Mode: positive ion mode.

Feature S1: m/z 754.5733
363.289   1000 C23H39O3+,
391.320   499 C25H43O3+,
392.292   348,
271.241   191 C20H31+,
294.315   178 C20H40N+,
205.195   160 C15H25+,
365.304   129 C23H41O3+,
95.085   126 C7H11+,
121.101   116 C9H13+,
93.070   114 C7H9+,
129.054   110 C6H9O3+,
107.085   106 C8H11+,
135.117   100 C10H15+,
109.101   89 C8H13+,
364.260   76 C18H39NO4P+,
159.116   63 C12H15+,
119.085   56 C9H11+,
131.085   55 C10H11+,
149.132   47 C11H17+,
123.117   47 C9H15+,
105.070   46 C8H9+,
145.101   44 C11H13+
Call: The ion is C43H81NO7P+. Likely class: Glycerophospholipids. Eluted at 61.5 min.

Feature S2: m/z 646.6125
264.268   1000 C18H34N+,
252.268   287 C17H34N+,
282.279   247 C18H36NO+,
646.613   86 C42H80NO3+ precursor,
628.602   63 C42H78NO2+ (H2O lost),
95.085   60 C7H11+,
109.101   46 C8H13+,
121.101   35,
97.101   29,
135.117   26,
300.289   22,
123.117   20,
111.117   17,
93.070   14,
265.255   14,
107.085   13,
265.267   13,
292.300   13,
616.604   12,
247.242   11,
149.133   11,
600.608   10
Call: Level 3: Cer 18:1;O2/24:2 | C42H79NO3 | [M+H]+. Double-bond positions are not determined. Eluted at 61.5 min.

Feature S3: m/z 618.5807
264.268   1000 C18H34N+,
236.237   305 C16H30N+,
252.268   259 C17H34N+,
282.279   185 C18H36NO+,
224.237   81 C15H30N+,
600.569   53 C40H74NO2+ (H2O lost),
254.247   48 C16H32NO+,
95.085   36,
109.101   28,
121.101   22,
135.117   21,
97.101   14,
588.569   14,
123.117   14,
93.070   12,
250.253   11,
572.575   10
Call: Level 3: Cer 40:3;O2 | C40H75NO3 | [M+H]+. Eluted at 61.4 min.

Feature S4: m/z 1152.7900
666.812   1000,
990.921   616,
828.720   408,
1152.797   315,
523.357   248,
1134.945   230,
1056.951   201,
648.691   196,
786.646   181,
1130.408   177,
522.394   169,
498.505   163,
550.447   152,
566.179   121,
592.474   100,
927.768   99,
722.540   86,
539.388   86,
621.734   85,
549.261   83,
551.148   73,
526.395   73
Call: Unknown. Eluted at 61.6 min.

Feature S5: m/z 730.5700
367.320   1000 C23H43O3+,
184.073   393 C5H15NO4P+,
339.289   337 C21H39O3+,
340.292   159,
364.260   158 C18H39NO4P+,
341.295   90,
313.273   43 C19H37O3+,
392.290   40 C20H43NO4P+,
366.308   36,
266.284   35,
391.278   27,
390.275   21,
293.283   20,
95.085   19,
365.303   19,
589.559   18,
97.101   16,
109.101   15,
712.563   15,
135.117   13,
353.305   12,
338.277   11
Call: The ion is C41H81NO7P+. Eluted at 61.3 min.

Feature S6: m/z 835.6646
652.599   1000,
776.592   366 C44H84NNaO6P+ (C3H9N lost),
146.981   129 C2H5NaO4P+,
184.073   48,
835.665   31 C47H93N2NaO6P+ precursor,
612.606   26,
630.617   24
Call: [M+Na]+ of SM 42:2;O2, C47H93N2O6P. Eluted at 62.0 min.

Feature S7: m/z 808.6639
264.268   1000 C18H34N+,
252.268   199 C17H34N+,
282.279   107 C18H36NO+,
628.603   90 C42H78NO2+ (C6H12O6 lost),
630.618   69 C42H80NO2+ (C6H10O6 lost),
184.073   47,
616.603   26,
146.982   25,
266.284   25,
646.612   21,
95.086   20,
625.516   18,
109.101   17,
292.300   16,
121.101   15,
135.117   13,
97.101   12,
247.242   11
Call: Fragments are those of a hexosylceramide. Mass fits HexCer 18:1;O2/24:2, C48H89NO8, as [M+H]+. Eluted at 61.3 min.

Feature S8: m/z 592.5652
264.268   1000 C18H34N+,
252.268   275 C17H34N+,
282.279   150 C18H36NO+,
236.237   30,
292.299   28,
95.085   25,
121.101   20,
109.101   18,
135.117   17,
93.070   12,
97.101   11
Call: Lipid: Cer 18:1;O2/20:1 (C38H73NO3, [M+H]+). Eluted at 61.2 min.

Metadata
Sample origin: Homo sapiens
MS platform: LTQ Orbitrap Velos
Study design: Lipidomics of primary human airway epithelial cells infected with recombinant icMERS-CoV or mock-treated, sampled over a 0 to 48 h time course. The design compares infected with time-matched mock cells to define the host lipid response.
Preparation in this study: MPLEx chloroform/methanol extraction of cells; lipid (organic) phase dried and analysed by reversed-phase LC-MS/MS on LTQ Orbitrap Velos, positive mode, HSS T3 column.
Treatment: icMERS-CoV infection
Method: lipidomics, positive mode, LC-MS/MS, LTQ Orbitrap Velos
Material: primary human airway epithelial cells
Extract: MPLEx chloroform/methanol, lipid phase
Time: 0 h
Dataset: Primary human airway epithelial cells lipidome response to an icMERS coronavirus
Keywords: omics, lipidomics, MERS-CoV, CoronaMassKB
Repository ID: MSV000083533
